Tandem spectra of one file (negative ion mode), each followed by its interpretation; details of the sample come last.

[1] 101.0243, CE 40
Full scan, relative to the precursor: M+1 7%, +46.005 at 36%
56.995 17 / 57.034 55 <C3H5O-> / 59.014 54 <C2H3O2-> / 60.017 22 / 73.030 51 <C3H5O2-> / 101.024 100 <precursor>
Likely formula C4H6O3 ([M-H]-, ion C4H5O3-). Confidence 0.98. tR 823 s.
Ranked candidates for C4H6O3 [M-H]-: 2-Oxobutyric acid, CCC(=O)C(=O)O (0.04) | 3-hydroxybut-2-enoic acid, CC(O)=CC(=O)O (0.04) | Methylmalonic acid semialdehyde, CC(C=O)C(=O)O (0.04) | something else (0.88)

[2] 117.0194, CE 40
55.992 3 / 59.014 21 <C2H3O2-> / 71.050 6 / 73.030 100 <C3H5O2-> / 99.009 9 <C4H3O3-> / 117.019 30 <precursor>
The ion is C4H5O4-. Confidence 1.00. tR 825 s.

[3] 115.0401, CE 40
59.013 27 <C2H3O2-> / 71.014 100 <C3H3O2-> / 71.050 43 <C4H7O-> / 115.040 42 <precursor>
Likely formula C5H8O3 ([M-H]-, ion C5H7O3-). Confidence 0.95. tR 825 s.
Ranked candidates for C5H8O3 [M-H]-: 5-oxopentanoate, O=CCCCC(=O)O (0.22) | something else (0.78)

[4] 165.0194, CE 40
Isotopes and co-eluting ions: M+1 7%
121.030 100 <C7H5O2-> / 165.019 6 <precursor>
Likely formula C8H6O4 ([M-H]-, ion C8H5O4-). Confidence 0.99. tR 827 s.
Ranked candidates for C8H6O4 [M-H]-: Terephthalic acid, O=C(O)c1ccc(C(=O)O)cc1 (0.41) | something else (0.59)

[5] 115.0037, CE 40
59.014 15 <C2H3O2-> / 71.014 100 <C3H3O2-> / 71.050 34
The ion is C4H3O4-. Confidence 1.00. tR 827 s.

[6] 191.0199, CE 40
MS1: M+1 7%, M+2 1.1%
57.035 5 <C3H5O-> / 59.014 6 / 85.030 36 <C4H5O2-> / 87.009 47 <C3H3O3-> / 111.009 100 <C5H3O3-> / 129.020 6 <C5H5O4-> / 191.020 4 <precursor>
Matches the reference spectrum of Citric acid. Formula C6H8O7, ion [M-H]-, structure C(=O)(O)CC(O)(CC(=O)O)C(=O)O. Class: Organic acids and derivatives > Carboxylic acids and derivatives. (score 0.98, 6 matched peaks). tR 829 s.

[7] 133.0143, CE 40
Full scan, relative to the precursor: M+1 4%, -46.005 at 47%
59.014 7 / 71.014 39 <C3H3O2-> / 72.993 7 <C2HO3-> / 78.959 4 / 87.009 4 <C3H3O3-> / 89.025 7 <C3H5O3-> / 96.969 32 / 115.004 100 <C4H3O4-> / 133.014 42 <precursor>
Level 2: Malic acid | C4H6O5 | [M-H]- | O=C(O)CC(O)C(=O)O. Class: Organic acids and derivatives / Hydroxy acids and derivatives. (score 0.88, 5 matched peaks). tR 829 s.

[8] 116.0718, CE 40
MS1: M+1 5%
59.014 100 <C2H3O2-> / 72.009 5 <C2H2NO2-> / 74.025 6 <C2H4NO2->
The ion is C5H10NO2-. Confidence 1.00. tR 829 s.

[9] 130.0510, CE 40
86.062 27 <C4H8NO-> / 88.041 100 <C3H6NO2-> / 130.051 40 <precursor>
Likely formula C5H9NO3 ([M-H]-, ion C5H8NO3-). Likely class: Carboxylic acids and derivatives. Confidence 0.98. tR 831 s.
Ranked candidates for C5H9NO3 [M-H]-: N-acetylalanine, CC(=O)NC(C)C(=O)O (0.25) | something else (0.75)

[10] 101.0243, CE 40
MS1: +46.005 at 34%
57.034 14 <C3H5O-> / 59.014 100 <C2H3O2-> / 62.953 8 / 73.030 16 <C3H5O2-> / 82.896 8
Likely formula C4H6O3 ([M-H]-, ion C4H5O3-). Confidence 0.98. tR 831 s.
Ranked candidates for C4H6O3 [M-H]-: Acetic anhydride, CC(=O)OC(C)=O (0.20) | 3,4-dihydroxybut-3-en-2-one, CC(=O)C(O)=CO (0.17) | Methyl pyruvate, COC(=O)C(C)=O (0.04) | something else (0.59)

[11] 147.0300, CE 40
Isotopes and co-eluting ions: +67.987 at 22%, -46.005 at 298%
59.014 91 <C2H3O2-> / 61.988 32 / 72.993 32 <C2HO3-> / 84.070 30 / 85.030 95 <C4H5O2-> / 87.009 72 <C3H3O3-> / 103.040 35 <C4H7O3-> / 129.019 90 <C5H5O4-> / 147.030 100 <precursor>
The ion is C5H7O5-. Likely class: Fatty Acyls. Confidence 1.00. tR 831 s.

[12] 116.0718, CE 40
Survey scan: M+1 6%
59.014 1 <C2H3O2-> / 72.046 2 <C3H6NO-> / 73.030 2 <C3H5O2-> / 74.025 4 <C2H4NO2-> / 98.025 2 / 111.033 1 / 116.072 100 <precursor>
The ion is C5H10NO2-. Likely class: Carboxylic acids and derivatives. Confidence 1.00. tR 833 s.

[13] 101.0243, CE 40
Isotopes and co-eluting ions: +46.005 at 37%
50.076 17 / 56.996 40 / 57.034 39 <C3H5O-> / 59.014 67 <C2H3O2-> / 60.993 22 <CHO3-> / 73.030 69 <C3H5O2-> / 73.041 27 / 78.017 18 / 101.025 100 <precursor>
Likely formula C4H6O3 ([M-H]-, ion C4H5O3-). Confidence 0.95. tR 835 s.

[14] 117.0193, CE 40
59.014 18 <C2H3O2-> / 71.050 5 / 73.030 100 <C3H5O2-> / 75.008 5 <C2H3O3-> / 99.009 8 <C4H3O3-> / 117.019 33 <precursor>
The ion is C4H5O4-. Confidence 1.00. tR 837 s.

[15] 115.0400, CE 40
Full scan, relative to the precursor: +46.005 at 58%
59.014 47 <C2H3O2-> / 71.014 100 <C3H3O2-> / 71.050 69 <C4H7O-> / 115.040 59 <precursor>
Likely formula C5H8O3 ([M-H]-, ion C5H7O3-). Confidence 0.96. tR 837 s.
Ranked candidates for C5H8O3 [M-H]-: 5-oxopentanoate, O=CCCCC(=O)O (0.22) | something else (0.78)

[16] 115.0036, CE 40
59.014 34 <C2H3O2-> / 71.014 100 <C3H3O2-> / 71.050 43 / 115.004 22 <precursor>
The ion is C4H3O4-. Confidence 1.00. tR 839 s.

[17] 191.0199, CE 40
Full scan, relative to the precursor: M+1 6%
57.034 4 <C3H5O-> / 59.014 9 / 85.030 35 <C4H5O2-> / 87.009 48 <C3H3O3-> / 111.009 100 <C5H3O3-> / 129.019 7 <C5H5O4-> / 191.019 4 <precursor>
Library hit: Citric acid; C6H8O7; [M-H]-; C(=O)(O)C(O)(CC(=O)O)CC(=O)O. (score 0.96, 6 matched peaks). tR 841 s.

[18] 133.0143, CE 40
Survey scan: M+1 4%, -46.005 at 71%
59.014 4 / 70.048 2 / 71.014 33 <C3H3O2-> / 72.993 6 <C2HO3-> / 78.959 5 / 89.025 5 <C3H5O3-> / 96.969 31 / 107.035 3 / 115.004 100 <C4H3O4-> / 133.014 42 <precursor>
The ion is C4H5O5-. Confidence 1.00. tR 841 s.

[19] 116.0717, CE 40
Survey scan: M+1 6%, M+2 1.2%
59.014 100 <C2H3O2-> / 72.009 5 <C2H2NO2-> / 74.025 6 <C2H4NO2->
The ion is C5H10NO2-. Confidence 1.00. tR 841 s.

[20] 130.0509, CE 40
82.885 24 / 88.041 100 <C3H6NO2-> / 91.108 19 / 94.052 25 / 112.949 27 / 130.051 53 <precursor>
Likely formula C5H9NO3 ([M-H]-, ion C5H8NO3-). Likely class: Carboxylic acids and derivatives. Confidence 0.91. tR 843 s.
Ranked candidates for C5H9NO3 [M-H]-: N-acetylalanine, CC(=O)NC(C)C(=O)O (0.41) | 2-(1-hydroxyethenylamino)propanoic acid, C=C(O)NC(C)C(=O)O (0.17) | N-Acetyl-beta-alanine, CC(=O)NCCC(=O)O (0.15) | something else (0.27)

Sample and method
Organism: Homo sapiens
Acquired on: Thermo Q Exactive Plus Orbitrap
Study design: Metabolomics of myeloid cells isolated from glioblastoma patients, comparing tumor-infiltrating cells with peripheral blood cells. The study examines the creatine pathway in tumor-associated myeloid cells.
Clinical group: glioblastoma
Material: tumor-infiltrating myeloid cells
Sample: treatment: Tumor; chromatography: HILIC; Water''s Xbridge amide (100 x 3mm, 3.5 um)
Study: Title: Myeloid cell-derived creatine in the hypoxic niche promotes glioblastoma growth
